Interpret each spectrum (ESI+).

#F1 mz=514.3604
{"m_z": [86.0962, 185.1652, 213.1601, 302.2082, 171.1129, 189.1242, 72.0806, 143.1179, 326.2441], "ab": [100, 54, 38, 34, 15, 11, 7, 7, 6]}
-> Ion C25H48N5O6+, likely [M+H]+ of C25H47N5O6; structure open. tR 316 s.

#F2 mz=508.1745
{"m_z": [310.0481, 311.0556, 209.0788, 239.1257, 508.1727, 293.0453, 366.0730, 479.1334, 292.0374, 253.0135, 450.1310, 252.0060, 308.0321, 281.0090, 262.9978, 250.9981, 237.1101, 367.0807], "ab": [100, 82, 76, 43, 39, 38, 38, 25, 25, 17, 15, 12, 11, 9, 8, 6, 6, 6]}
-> Not annotated. tR 301 s.

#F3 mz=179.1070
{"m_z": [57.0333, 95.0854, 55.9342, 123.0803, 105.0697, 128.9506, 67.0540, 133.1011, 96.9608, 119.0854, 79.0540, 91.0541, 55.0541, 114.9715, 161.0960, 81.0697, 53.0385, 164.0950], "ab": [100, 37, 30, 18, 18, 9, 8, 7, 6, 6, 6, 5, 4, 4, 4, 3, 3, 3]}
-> Ion formula C11H15O2+; adduct and structure open. tR 304 s.

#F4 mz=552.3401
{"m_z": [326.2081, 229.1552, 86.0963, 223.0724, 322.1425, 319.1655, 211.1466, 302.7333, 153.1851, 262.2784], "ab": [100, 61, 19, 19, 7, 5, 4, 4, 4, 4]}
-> Ion formula C27H46N5O7+; adduct and structure open. tR 338 s.

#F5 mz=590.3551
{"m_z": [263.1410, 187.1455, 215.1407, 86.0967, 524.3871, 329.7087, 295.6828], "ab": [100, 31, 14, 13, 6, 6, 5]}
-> Ion C30H48N5O7+, likely [M+H]+ of C30H47N5O7; structure open. Likely class: Polypeptides. tR 346 s.

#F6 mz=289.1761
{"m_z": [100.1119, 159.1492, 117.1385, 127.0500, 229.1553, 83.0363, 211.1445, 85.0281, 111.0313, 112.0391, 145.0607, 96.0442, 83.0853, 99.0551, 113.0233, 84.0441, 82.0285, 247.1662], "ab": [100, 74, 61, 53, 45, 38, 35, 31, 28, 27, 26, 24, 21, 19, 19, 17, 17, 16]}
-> Ion C13H25N2O5+, likely [M+H]+ of C13H24N2O5; structure open. tR 312 s.

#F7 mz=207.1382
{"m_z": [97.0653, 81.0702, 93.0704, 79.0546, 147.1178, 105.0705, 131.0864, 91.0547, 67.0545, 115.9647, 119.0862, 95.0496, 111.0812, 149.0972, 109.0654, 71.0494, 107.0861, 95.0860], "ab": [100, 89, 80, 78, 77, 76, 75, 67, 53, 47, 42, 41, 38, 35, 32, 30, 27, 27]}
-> Ion formula C13H19O2+; adduct and structure open. tR 351 s.

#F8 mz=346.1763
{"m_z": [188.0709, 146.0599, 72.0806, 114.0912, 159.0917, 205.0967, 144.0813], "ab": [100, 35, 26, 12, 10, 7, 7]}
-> Ion C18H24N3O4+, likely [M+H]+ of C18H23N3O4; structure open. Likely class: Carboxylic acids and derivatives. tR 317 s.
Structure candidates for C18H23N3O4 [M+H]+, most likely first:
  CC(=O)NC(C(=O)NC(Cc1c[nH]c2ccccc12)C(=O)O)C(C)C (in silico) (0.16)
  none of these (0.84)

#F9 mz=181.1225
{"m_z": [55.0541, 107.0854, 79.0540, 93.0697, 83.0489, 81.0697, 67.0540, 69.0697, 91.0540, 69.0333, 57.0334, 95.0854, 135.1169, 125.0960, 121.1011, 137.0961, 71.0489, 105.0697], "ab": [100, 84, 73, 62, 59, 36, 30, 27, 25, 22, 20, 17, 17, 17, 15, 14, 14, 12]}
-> Ion formula C11H17O2+; adduct and structure open. tR 301 s.

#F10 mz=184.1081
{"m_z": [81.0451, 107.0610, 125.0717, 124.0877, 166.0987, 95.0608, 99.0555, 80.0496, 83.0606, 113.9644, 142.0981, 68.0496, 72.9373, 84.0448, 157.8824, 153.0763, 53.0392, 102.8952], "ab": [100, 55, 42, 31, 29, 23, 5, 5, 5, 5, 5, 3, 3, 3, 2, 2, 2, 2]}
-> Ion C8H14N3O2+, likely [M+H]+ of C8H13N3O2; structure open. tR 340 s.
Structure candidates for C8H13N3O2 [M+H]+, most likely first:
  N-[(2S)-1-hydroxy-3-(1H-imidazol-5-yl)propan-2-yl]acetamide, CC(=O)NC(CO)Cc1c[nH]cn1 (in silico) (0.21)
  none of these (0.79)

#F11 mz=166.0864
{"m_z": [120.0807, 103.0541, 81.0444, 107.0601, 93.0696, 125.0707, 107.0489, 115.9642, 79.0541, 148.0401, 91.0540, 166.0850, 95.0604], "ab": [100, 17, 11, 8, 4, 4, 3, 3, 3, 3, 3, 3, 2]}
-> Neutral formula C9H11NO2 ([M+H]+); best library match Phenylalanine, SMILES NC(Cc1ccccc1)C(=O)O. tR 318 s.

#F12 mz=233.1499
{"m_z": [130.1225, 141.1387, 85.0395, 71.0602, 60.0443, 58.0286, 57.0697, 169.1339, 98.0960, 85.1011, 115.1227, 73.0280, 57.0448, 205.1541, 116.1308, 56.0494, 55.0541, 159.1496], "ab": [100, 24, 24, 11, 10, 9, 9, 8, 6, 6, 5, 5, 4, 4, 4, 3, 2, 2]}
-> Ion C10H21N2O4+, likely [M+H]+ of C10H20N2O4; structure open. tR 322 s.
Structure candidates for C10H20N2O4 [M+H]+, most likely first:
  CCCCCCN(C=O)NC(CO)C(=O)O (in silico) (0.12)
  none of these (0.88)

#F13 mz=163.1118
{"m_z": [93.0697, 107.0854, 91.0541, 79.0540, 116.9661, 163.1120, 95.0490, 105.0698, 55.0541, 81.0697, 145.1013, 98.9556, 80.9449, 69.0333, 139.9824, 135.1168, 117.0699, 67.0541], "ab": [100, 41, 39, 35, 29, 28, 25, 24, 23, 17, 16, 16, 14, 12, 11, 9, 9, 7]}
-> Ion formula C11H15O+; adduct and structure open. tR 302 s.

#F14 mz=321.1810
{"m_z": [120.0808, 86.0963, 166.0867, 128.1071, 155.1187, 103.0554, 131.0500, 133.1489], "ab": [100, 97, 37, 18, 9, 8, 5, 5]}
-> Ion C17H25N2O4+, likely [M+H]+ of C17H24N2O4; structure open. tR 361 s.
Structure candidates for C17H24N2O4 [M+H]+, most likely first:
  CC(=O)NC(Cc1ccccc1)C(=O)NC(CC(C)C)C(=O)O (0.45)
  CC(=O)NC(CC(C)C)C(=O)NC(Cc1ccccc1)C(=O)O (0.09)
  none of these (0.46)

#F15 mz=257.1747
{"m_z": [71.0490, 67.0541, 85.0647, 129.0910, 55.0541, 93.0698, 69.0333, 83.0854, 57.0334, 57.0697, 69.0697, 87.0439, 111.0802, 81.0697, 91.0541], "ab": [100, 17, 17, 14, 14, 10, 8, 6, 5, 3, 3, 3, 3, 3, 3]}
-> Ion formula C14H25O4+; adduct and structure open. tR 331 s.

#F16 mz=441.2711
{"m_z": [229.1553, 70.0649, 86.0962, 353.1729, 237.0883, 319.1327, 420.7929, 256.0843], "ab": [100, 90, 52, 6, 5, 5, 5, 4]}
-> Ion C21H37N4O6+, likely [M+H]+ of C21H36N4O6; structure open. tR 324 s.

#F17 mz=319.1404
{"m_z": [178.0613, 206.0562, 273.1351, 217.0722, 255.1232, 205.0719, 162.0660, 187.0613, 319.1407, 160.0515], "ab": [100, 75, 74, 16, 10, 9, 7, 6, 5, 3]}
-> Ion C15H19N4O4+, likely [M+H]+ of C15H18N4O4; structure open. Likely class: Carboxylic acids and derivatives. tR 351 s.
Structure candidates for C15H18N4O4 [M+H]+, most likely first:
  CCC(C)C(NC(=O)c1ccc2nc(C)[nH]c(=O)c2n1)C(=O)O (in silico) (0.15)
  none of these (0.85)

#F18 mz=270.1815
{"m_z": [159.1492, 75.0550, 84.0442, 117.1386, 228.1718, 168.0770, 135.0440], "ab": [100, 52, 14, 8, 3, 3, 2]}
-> Ion formula probably C13H24N3O3+. tR 317 s.

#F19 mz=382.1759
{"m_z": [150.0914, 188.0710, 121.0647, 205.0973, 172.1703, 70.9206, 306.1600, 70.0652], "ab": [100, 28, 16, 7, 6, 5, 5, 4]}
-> Ion C21H24N3O4+, likely [M+H]+ of C21H23N3O4; structure open. tR 315 s.
Structure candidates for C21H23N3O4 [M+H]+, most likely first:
  COc1ccc(CC(N)C(=O)NC(Cc2c[nH]c3ccccc23)C(=O)O)cc1 (in silico) (0.19)
  CNC(Cc1ccc(O)cc1)C(=O)NC(Cc1c[nH]c2ccccc12)C(=O)O (in silico) (0.05)
  none of these (0.76)

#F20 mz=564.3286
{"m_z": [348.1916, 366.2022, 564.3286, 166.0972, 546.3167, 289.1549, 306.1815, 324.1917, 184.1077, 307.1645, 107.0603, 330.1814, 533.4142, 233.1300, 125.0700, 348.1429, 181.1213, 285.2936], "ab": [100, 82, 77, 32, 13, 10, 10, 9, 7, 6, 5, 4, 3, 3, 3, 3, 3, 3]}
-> Best formula C29H45N3O8 as [M+H]+; not identified further. tR 342 s.

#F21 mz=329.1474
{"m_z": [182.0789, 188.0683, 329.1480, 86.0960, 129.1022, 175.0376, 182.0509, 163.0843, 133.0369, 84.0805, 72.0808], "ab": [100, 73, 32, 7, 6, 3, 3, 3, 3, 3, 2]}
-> Ion C16H22N2NaO4+, likely [M+Na]+ of C16H22N2O4; structure open. Likely class: Carboxylic acids and derivatives. tR 307 s.
Structure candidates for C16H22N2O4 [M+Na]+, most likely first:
  Acetyl-valyl-phenylalanine, CC(=O)NC(C(=O)NC(Cc1ccccc1)C(=O)O)C(C)C (0.28)
  none of these (0.72)

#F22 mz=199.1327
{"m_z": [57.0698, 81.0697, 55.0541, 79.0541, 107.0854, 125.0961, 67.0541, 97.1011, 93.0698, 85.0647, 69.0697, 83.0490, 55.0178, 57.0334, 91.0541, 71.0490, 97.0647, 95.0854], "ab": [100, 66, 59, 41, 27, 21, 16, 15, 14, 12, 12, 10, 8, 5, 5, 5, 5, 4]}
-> Ion formula C11H19O3+; adduct and structure open. tR 299 s.

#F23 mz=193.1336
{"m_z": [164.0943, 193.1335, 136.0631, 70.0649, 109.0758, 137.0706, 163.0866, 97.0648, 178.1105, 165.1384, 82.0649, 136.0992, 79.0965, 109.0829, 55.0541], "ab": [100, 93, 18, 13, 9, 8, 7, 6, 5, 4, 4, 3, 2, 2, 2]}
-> Ion C11H17N2O+, likely [M+H]+ of C11H16N2O; structure open. Likely class: Pyrrolopyrazines. tR 316 s.
Structure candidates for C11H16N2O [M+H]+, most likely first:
  Le-pyrrolopyrazine C, CCC(C)c1ncc2n(c1=O)CCC2 (0.36)
  none of these (0.64)

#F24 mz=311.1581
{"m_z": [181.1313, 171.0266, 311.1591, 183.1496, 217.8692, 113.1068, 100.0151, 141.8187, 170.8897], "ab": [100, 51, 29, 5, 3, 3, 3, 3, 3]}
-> Ion formula C13H24N2NaO5+; adduct and structure open. tR 321 s.

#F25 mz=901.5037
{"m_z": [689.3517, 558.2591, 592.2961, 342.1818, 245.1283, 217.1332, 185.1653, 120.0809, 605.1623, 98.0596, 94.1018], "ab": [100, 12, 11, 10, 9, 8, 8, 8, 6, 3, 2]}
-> No confident match or formula. tR 342 s.

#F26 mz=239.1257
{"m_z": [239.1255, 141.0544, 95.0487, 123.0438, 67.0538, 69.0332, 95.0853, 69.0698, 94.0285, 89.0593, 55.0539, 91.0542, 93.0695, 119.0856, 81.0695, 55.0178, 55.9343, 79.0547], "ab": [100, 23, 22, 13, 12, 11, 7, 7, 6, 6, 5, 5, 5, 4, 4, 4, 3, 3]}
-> Ion C11H20NaO4+, likely [M+Na]+ of C11H20O4; structure open. tR 316 s.
Structure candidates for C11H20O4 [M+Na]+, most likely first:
  Dimethyl azelate, COC(=O)CCCCCCCC(=O)OC (0.07)
  10-Methoxy-10-oxodecanoic acid, COC(=O)CCCCCCCCC(=O)O (0.07)
  none of these (0.86)

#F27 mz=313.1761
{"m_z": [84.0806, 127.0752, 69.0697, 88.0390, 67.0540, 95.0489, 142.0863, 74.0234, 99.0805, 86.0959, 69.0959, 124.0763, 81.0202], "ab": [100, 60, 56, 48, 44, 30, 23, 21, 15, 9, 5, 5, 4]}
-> Ion C15H25N2O5+, likely [M+H]+ of C15H24N2O5; structure open. tR 329 s.

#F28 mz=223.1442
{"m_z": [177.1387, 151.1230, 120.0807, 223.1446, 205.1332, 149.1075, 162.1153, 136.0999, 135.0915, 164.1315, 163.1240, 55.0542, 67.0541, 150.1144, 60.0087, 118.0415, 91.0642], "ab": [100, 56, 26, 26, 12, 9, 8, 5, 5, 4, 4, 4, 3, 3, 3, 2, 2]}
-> Ion formula C12H19N2O2+; adduct and structure open. tR 339 s.

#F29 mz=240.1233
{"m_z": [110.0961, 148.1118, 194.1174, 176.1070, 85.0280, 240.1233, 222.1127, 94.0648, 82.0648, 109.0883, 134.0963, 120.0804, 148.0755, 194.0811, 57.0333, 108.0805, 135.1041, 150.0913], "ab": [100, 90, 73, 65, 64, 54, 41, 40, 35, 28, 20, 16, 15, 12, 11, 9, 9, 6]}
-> Ion C12H18NO4+, likely [M+H]+ of C12H17NO4; structure open. tR 333 s.

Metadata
Organism or sample type: Amycolatopsis japonicum
Instrument: Orbitrap ID-X
Preparation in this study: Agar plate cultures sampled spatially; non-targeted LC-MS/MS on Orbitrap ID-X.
Setting: agar plate
Study: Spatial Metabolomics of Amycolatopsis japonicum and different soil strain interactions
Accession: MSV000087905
